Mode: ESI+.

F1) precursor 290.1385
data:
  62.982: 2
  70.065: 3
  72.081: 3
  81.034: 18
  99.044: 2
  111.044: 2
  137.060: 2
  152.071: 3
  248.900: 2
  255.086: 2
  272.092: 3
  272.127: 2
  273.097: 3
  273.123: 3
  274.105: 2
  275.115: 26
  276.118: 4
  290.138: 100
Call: The ion is C16H20NO4+. Elutes at 0.9 min.
Assigned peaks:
  70.065 C4H8N+
  72.081 C4H10N+
  81.034 C5H5O+
  99.044 C5H7O2+
  111.044 C6H7O2+
  137.060 C8H9O2+
  152.071 C8H10NO2+
  275.115 C15H17NO4+•
  290.138 precursor

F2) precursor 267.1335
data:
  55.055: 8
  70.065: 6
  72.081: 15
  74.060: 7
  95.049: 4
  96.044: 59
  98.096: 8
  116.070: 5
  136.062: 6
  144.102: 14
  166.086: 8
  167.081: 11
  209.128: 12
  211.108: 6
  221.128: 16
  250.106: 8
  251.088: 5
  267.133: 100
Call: Likely formula C13H18N2O4 ([M+H]+, ion C13H19N2O4+). Elutes at 1.0 min.
Assigned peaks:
  55.055 C4H7+
  70.065 C4H8N+
  72.081 C4H10N+
  74.060 C3H8NO+
  95.049 C6H7O+
  96.044 C5H6NO+
  98.096 C6H12N+
  116.070 C5H10NO2+
  144.102 C7H14NO2+
  166.086 C9H12NO2+
  167.081 C8H11N2O2+
  209.128 C11H17N2O2+
  211.108 C10H15N2O3+
  221.128 C12H17N2O2+
  267.133 precursor

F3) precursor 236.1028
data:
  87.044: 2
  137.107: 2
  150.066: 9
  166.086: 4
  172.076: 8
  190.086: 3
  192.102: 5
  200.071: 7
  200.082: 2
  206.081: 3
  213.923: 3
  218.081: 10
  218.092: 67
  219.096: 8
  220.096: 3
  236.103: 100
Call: Likely formula C11H13N3O3 ([M+H]+, ion C11H14N3O3+). Likely class: Carboxylic acids and derivatives. Elutes at 1.0 min.
Assigned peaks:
  150.066 C7H8N3O+
  166.086 C9H12NO2+
  218.092 C11H12N3O2+
  236.103 precursor
Candidates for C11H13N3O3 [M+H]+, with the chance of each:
  4-[(2-oxo-1,3-dihydrobenzimidazol-5-yl)amino]butanoic acid, O=C(O)CCCNc1ccc2[nH]c(=O)[nH]c2c1 (0.49)
  other (0.51)

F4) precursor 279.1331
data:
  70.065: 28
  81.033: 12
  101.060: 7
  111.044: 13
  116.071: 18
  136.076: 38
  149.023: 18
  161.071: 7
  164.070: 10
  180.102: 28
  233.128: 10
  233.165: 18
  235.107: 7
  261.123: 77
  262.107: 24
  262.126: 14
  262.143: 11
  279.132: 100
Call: Unknown. Elutes at 0.7 min.

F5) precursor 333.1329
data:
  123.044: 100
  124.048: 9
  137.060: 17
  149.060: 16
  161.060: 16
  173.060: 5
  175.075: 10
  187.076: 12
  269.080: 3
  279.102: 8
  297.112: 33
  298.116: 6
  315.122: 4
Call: The ion is C18H21O6+. Elutes at 0.9 min.
Assigned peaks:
  123.044 C7H7O2+
  137.060 C8H9O2+
  149.060 C9H9O2+
  161.060 C10H9O2+
  173.060 C11H9O2+
  175.075 C11H11O2+
  187.076 C12H11O2+
  279.102 C18H15O3+
  297.112 C18H17O4+
  315.122 C18H19O5+

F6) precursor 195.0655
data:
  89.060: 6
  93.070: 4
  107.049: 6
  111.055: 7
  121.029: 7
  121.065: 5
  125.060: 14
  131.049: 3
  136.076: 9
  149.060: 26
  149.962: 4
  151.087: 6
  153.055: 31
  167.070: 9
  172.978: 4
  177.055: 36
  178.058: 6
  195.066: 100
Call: Likely formula C10H10O4 ([M+H]+, ion C10H11O4+). Elutes at 1.0 min.
Assigned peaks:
  93.070 C7H9+
  107.049 C7H7O+
  121.029 C7H5O2+
  121.065 C8H9O+
  125.060 C7H9O2+
  131.049 C9H7O+
  149.060 C9H9O2+
  153.055 C8H9O3+
  167.070 C9H11O3+
  177.055 C10H9O3+
  195.066 precursor

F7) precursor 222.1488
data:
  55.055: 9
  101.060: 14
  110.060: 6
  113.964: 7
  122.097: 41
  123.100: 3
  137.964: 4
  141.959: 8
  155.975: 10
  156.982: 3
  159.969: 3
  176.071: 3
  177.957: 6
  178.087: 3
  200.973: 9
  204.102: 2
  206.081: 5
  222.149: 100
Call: The ion is C13H20NO2+. Elutes at 1.2 min.
Assigned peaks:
  55.055 C4H7+
  101.060 C5H9O2+
  110.060 C6H8NO+
  122.097 C8H12N+
  178.087 C10H12NO2+
  222.149 precursor

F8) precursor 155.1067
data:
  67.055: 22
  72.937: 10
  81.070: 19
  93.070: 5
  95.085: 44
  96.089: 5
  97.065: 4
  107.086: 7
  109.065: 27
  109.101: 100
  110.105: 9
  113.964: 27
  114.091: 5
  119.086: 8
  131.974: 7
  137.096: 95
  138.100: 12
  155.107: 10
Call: Likely formula C9H14O2 ([M+H]+, ion C9H15O2+). Elutes at 1.2 min.
Assigned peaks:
  67.055 C5H7+
  81.070 C6H9+
  93.070 C7H9+
  95.085 C7H11+
  97.065 C6H9O+
  107.086 C8H11+
  109.065 C7H9O+
  109.101 C8H13+
  119.086 C9H11+
  137.096 C9H13O+
  155.107 precursor
Candidates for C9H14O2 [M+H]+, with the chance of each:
  2-nonen-4-olide, CCCCCC1C=CC(=O)O1 (0.43)
  2-butan-2-yl-2,3-dihydropyran-6-one, CCC(C)C1CC=CC(=O)O1 (0.05)
  2-butyl-3-methyl-2H-furan-5-one, CCCCC1OC(=O)C=C1C (0.03)
  other (0.49)

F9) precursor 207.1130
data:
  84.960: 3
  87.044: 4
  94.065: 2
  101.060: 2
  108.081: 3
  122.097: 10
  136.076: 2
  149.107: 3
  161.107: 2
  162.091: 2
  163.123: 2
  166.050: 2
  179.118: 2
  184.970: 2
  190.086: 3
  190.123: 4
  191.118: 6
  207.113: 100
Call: The ion is C11H15N2O2+. Elutes at 0.7 min.
Assigned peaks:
  87.044 C4H7O2+
  94.065 C6H8N+
  101.060 C5H9O2+
  108.081 C7H10N+
  122.097 C8H12N+
  136.076 C8H10NO+
  149.107 C9H13N2+
  161.107 C10H13N2+
  162.091 C10H12NO+
  163.123 C10H15N2+
  179.118 C10H15N2O+
  190.086 C11H12NO2+
  207.113 precursor

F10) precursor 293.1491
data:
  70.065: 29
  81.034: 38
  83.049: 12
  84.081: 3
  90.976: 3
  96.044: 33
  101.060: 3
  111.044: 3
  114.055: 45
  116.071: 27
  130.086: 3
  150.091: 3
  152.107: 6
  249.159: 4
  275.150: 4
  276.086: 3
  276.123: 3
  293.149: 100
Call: The ion is C15H21N2O4+. This ion alone may not settle the call. Elutes at 0.8 min.
Assigned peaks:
  70.065 C4H8N+
  81.034 C5H5O+
  83.049 C5H7O+
  84.081 C5H10N+
  96.044 C5H6NO+
  101.060 C5H9O2+
  111.044 C6H7O2+
  114.055 C5H8NO2+
  116.071 C5H10NO2+
  130.086 C6H12NO2+
  150.091 C9H12NO+
  152.107 C9H14NO+
  249.159 C14H21N2O2+
  276.123 C15H18NO4+
  293.149 precursor

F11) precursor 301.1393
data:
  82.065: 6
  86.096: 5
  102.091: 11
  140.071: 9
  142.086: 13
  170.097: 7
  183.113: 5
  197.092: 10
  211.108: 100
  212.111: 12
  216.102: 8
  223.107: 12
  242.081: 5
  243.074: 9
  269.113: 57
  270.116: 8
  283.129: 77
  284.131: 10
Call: Likely formula C13H20N2O6 ([M+H]+, ion C13H21N2O6+). Elutes at 1.0 min.
Assigned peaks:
  82.065 C5H8N+
  86.096 C5H12N+
  102.091 C5H12NO+
  140.071 C7H10NO2+
  142.086 C7H12NO2+
  170.097 C12H12N+
  183.113 C9H15N2O2+
  197.092 C9H13N2O3+
  211.108 C10H15N2O3+
  223.107 C11H15N2O3+
  269.113 C12H17N2O5+
  283.129 C13H19N2O5+

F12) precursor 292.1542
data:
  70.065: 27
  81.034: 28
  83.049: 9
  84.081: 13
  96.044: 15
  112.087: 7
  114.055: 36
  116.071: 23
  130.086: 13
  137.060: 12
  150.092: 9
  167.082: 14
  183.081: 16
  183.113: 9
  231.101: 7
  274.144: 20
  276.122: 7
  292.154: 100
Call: Ion formula probably C16H22NO4+. Elutes at 1.1 min.
Assigned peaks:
  70.065 C4H8N+
  81.034 C5H5O+
  83.049 C5H7O+
  84.081 C5H10N+
  96.044 C5H6NO+
  114.055 C5H8NO2+
  116.071 C5H10NO2+
  130.086 C6H12NO2+
  137.060 C8H9O2+
  150.092 C9H12NO+
  183.081 C13H11O+
  231.101 C14H15O3+
  274.144 C16H20NO3+
  276.122 C15H18NO4+
  292.154 precursor

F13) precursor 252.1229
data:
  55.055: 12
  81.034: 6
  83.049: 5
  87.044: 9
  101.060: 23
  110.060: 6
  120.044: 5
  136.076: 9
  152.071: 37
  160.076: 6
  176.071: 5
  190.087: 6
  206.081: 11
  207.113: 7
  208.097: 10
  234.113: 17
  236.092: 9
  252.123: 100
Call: Likely formula C13H17NO4 ([M+H]+, ion C13H18NO4+). Elutes at 0.7 min.
Assigned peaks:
  55.055 C4H7+
  81.034 C5H5O+
  83.049 C5H7O+
  87.044 C4H7O2+
  101.060 C5H9O2+
  110.060 C6H8NO+
  120.044 C7H6NO+
  136.076 C8H10NO+
  152.071 C8H10NO2+
  160.076 C10H10NO+
  176.071 C10H10NO2+
  190.087 C11H12NO2+
  206.081 C11H12NO3+
  208.097 C11H14NO3+
  234.113 C13H16NO3+
  236.092 C12H14NO4+
  252.123 precursor

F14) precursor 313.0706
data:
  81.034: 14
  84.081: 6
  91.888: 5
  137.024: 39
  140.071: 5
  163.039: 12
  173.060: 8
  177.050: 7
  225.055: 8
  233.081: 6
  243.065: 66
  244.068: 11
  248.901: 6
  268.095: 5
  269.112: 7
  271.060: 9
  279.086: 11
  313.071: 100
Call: The ion is C17H13O6+. Elutes at 0.8 min.
Assigned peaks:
  81.034 C5H5O+
  137.024 C7H5O3+
  163.039 C9H7O3+
  173.060 C11H9O2+
  225.055 C14H9O3+
  243.065 C14H11O4+
  271.060 C15H11O5+
  313.071 precursor
Candidates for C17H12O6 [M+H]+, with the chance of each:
  7,7'-dihydroxy-4,4'-spirobi[3H-chromene]-2,2'-dione, O=C1CC2(CC(=O)Oc3cc(O)ccc32)c2ccc(O)cc2O1 (0.23)
  other (0.77)

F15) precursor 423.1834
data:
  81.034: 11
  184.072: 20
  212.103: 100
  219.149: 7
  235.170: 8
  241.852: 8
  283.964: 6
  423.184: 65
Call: Unknown. Elutes at 1.1 min.

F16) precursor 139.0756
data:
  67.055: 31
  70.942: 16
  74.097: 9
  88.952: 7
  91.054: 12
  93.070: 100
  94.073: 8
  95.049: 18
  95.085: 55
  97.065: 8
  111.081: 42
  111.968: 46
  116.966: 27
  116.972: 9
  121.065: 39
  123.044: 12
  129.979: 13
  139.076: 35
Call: The ion is C8H11O2+. Elutes at 1.0 min.
Assigned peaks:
  67.055 C5H7+
  91.054 C7H7+
  93.070 C7H9+
  95.049 C6H7O+
  95.085 C7H11+
  97.065 C6H9O+
  111.081 C7H11O+
  121.065 C8H9O+
  123.044 C7H7O2+
  139.076 precursor

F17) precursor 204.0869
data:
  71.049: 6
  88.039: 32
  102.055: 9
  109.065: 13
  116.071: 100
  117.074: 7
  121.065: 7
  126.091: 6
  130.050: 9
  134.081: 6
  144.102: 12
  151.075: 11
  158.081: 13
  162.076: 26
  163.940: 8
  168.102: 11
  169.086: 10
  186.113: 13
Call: Likely formula C8H13NO5 ([M+H]+, ion C8H14NO5+). Likely class: Carboxylic acids and derivatives. Elutes at 0.8 min.
Assigned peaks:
  71.049 C4H7O+
  88.039 C3H6NO2+
  102.055 C4H8NO2+
  109.065 C7H9O+
  116.071 C5H10NO2+
  126.091 C7H12NO+
  130.050 C5H8NO3+
  134.081 C5H12NO3+
  158.081 C7H12NO3+
  162.076 C6H12NO4+

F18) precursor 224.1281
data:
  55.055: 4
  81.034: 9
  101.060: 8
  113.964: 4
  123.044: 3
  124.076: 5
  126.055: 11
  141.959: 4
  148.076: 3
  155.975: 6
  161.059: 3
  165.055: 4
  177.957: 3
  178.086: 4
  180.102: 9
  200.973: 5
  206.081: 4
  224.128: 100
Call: The ion is C12H18NO3+. Elutes at 0.8 min.
Assigned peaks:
  55.055 C4H7+
  81.034 C5H5O+
  101.060 C5H9O2+
  123.044 C7H7O2+
  124.076 C7H10NO+
  126.055 C6H8NO2+
  148.076 C9H10NO+
  161.059 C10H9O2+
  165.055 C9H9O3+
  178.086 C10H12NO2+
  180.102 C10H14NO2+
  224.128 precursor

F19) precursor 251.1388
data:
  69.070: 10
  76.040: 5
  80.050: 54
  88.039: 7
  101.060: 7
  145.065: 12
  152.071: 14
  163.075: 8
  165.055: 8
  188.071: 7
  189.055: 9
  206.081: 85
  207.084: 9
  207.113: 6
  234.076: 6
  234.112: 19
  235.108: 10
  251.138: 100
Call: The ion is C13H19N2O3+. Elutes at 0.8 min.
Assigned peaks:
  69.070 C5H9+
  76.040 C2H6NO2+
  80.050 C5H6N+
  88.039 C3H6NO2+
  101.060 C5H9O2+
  145.065 C10H9O+
  152.071 C8H10NO2+
  163.075 C10H11O2+
  165.055 C9H9O3+
  188.071 C11H10NO2+
  206.081 C11H12NO3+
  207.113 C11H15N2O2+
  234.112 C13H16NO3+
  235.108 C12H15N2O3+
  251.138 precursor

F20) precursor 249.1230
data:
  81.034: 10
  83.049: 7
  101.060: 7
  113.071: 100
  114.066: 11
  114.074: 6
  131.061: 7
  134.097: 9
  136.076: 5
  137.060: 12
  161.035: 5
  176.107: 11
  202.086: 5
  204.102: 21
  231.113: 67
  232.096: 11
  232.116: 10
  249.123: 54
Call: The ion is C13H17N2O3+. Elutes at 1.3 min.
Assigned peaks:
  81.034 C5H5O+
  83.049 C5H7O+
  101.060 C5H9O2+
  113.071 C5H9N2O+
  131.061 C8H7N2+
  134.097 C9H12N+
  136.076 C8H10NO+
  137.060 C8H9O2+
  161.035 C8H5N2O2+
  176.107 C11H14NO+
  202.086 C12H12NO2+
  204.102 C12H14NO2+
  231.113 C13H15N2O2+
  232.096 C13H14NO3+
  249.123 precursor

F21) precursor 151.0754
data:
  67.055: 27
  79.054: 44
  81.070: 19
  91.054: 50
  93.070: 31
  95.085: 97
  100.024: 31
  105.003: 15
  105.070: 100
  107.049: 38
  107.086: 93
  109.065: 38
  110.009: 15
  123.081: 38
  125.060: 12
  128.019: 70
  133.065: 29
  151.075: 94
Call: The ion is C9H11O2+. Elutes at 0.9 min.
Assigned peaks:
  67.055 C5H7+
  79.054 C6H7+
  81.070 C6H9+
  91.054 C7H7+
  93.070 C7H9+
  95.085 C7H11+
  105.070 C8H9+
  107.049 C7H7O+
  107.086 C8H11+
  109.065 C7H9O+
  123.081 C8H11O+
  125.060 C7H9O2+
  133.065 C9H9O+
  151.075 precursor

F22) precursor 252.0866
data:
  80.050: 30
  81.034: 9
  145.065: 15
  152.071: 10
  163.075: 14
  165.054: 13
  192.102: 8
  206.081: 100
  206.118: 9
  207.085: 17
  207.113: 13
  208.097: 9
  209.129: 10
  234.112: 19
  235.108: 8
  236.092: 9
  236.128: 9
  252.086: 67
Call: The ion is C12H14NO5+. Elutes at 0.8 min.
Assigned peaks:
  80.050 C5H6N+
  81.034 C5H5O+
  145.065 C10H9O+
  152.071 C8H10NO2+
  163.075 C10H11O2+
  165.054 C9H9O3+
  206.081 C11H12NO3+
  208.097 C11H14NO3+
  252.086 precursor

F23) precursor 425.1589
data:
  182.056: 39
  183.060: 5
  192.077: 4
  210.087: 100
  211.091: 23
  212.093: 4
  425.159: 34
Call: Not annotated. Elutes at 1.3 min.

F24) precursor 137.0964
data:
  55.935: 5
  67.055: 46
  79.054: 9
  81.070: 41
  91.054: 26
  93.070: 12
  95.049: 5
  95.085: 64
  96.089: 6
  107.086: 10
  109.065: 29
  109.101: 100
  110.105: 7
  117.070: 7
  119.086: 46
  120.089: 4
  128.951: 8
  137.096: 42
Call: The ion is C9H13O+. Elutes at 1.2 min.
Assigned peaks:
  67.055 C5H7+
  79.054 C6H7+
  81.070 C6H9+
  91.054 C7H7+
  93.070 C7H9+
  95.049 C6H7O+
  95.085 C7H11+
  107.086 C8H11+
  109.065 C7H9O+
  109.101 C8H13+
  119.086 C9H11+
  137.096 precursor

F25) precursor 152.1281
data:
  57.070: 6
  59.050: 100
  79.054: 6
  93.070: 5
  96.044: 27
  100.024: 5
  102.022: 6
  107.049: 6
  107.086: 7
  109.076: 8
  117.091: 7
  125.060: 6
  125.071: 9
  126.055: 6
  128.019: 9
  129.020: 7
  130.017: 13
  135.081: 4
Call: Likely formula C6H14O3 ([M+NH4]+, ion C6H18NO3+). Likely class: Organooxygen compounds. Elutes at 0.7 min.
Assigned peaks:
  57.070 C4H9+
  59.050 C3H7O+
  117.091 C6H13O2+
Candidates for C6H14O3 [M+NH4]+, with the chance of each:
  poly(propylene glycol) macromolecule, CC(O)COC(C)CO (0.12)
  1,1'-oxydi-2-propanol, CC(O)COCC(C)O (0.07)
  other (0.81)

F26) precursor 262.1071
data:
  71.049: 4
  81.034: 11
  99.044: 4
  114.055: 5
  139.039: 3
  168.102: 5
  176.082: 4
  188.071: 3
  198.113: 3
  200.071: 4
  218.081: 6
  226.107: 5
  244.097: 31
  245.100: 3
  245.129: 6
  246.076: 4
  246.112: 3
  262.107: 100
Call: Likely formula C14H15NO4 ([M+H]+, ion C14H16NO4+). Elutes at 0.9 min.
Assigned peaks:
  71.049 C4H7O+
  81.034 C5H5O+
  99.044 C5H7O2+
  114.055 C5H8NO2+
  139.039 C7H7O3+
  188.071 C11H10NO2+
  200.071 C12H10NO2+
  218.081 C12H12NO3+
  244.097 C14H14NO3+
  246.076 C13H12NO4+
  262.107 precursor

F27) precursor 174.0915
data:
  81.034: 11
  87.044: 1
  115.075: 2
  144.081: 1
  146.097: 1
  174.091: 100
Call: The ion is C11H12NO+. Elutes at 0.6 min.
Assigned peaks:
  81.034 C5H5O+
  144.081 C10H10N+
  146.097 C10H12N+
  174.091 precursor

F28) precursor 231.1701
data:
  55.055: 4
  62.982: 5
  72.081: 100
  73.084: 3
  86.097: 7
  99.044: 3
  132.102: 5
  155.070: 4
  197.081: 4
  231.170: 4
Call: Likely formula C11H22N2O3 ([M+H]+, ion C11H23N2O3+). Likely class: Carboxylic acids and derivatives. Elutes at 1.1 min.
Assigned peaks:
  55.055 C4H7+
  72.081 C4H10N+
  86.097 C5H12N+
  132.102 C6H14NO2+
  231.170 precursor
Candidates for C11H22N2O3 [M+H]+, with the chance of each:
  Valylleucine, CC(C)CC(NC(=O)C(N)C(C)C)C(=O)O (0.08)
  ValylIsoleucine, CCC(C)C(NC(=O)C(N)C(C)C)C(=O)O (0.05)
  other (0.87)

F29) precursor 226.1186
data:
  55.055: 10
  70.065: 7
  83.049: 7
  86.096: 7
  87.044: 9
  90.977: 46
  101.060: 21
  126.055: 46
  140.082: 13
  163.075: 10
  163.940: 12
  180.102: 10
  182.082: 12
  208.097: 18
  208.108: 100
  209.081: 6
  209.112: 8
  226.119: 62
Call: Likely formula C10H15N3O3 ([M+H]+, ion C10H16N3O3+). Elutes at 1.2 min.
Assigned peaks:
  55.055 C4H7+
  70.065 C4H8N+
  83.049 C5H7O+
  86.096 C5H12N+
  87.044 C4H7O2+
  101.060 C5H9O2+
  126.055 C6H8NO2+
  140.082 C6H10N3O+
  182.082 C9H12NO3+
  208.108 C10H14N3O2+
  226.119 precursor
Candidates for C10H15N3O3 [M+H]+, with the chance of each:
  O=C(O)CCCn1nc2n(c1=O)CCCC2 (0.07)
  4-[(4-methoxy-6-methylpyrimidin-2-yl)amino]butanoic acid, COc1cc(C)nc(NCCCC(=O)O)n1 (0.07)
  other (0.86)

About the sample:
Species: Homo sapiens
Instrument: Q Exactive
Sample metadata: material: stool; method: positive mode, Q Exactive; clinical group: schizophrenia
Title: Schizophrenia and aging study
Tags: Metabolomics, Stool, LC/MS
Accession: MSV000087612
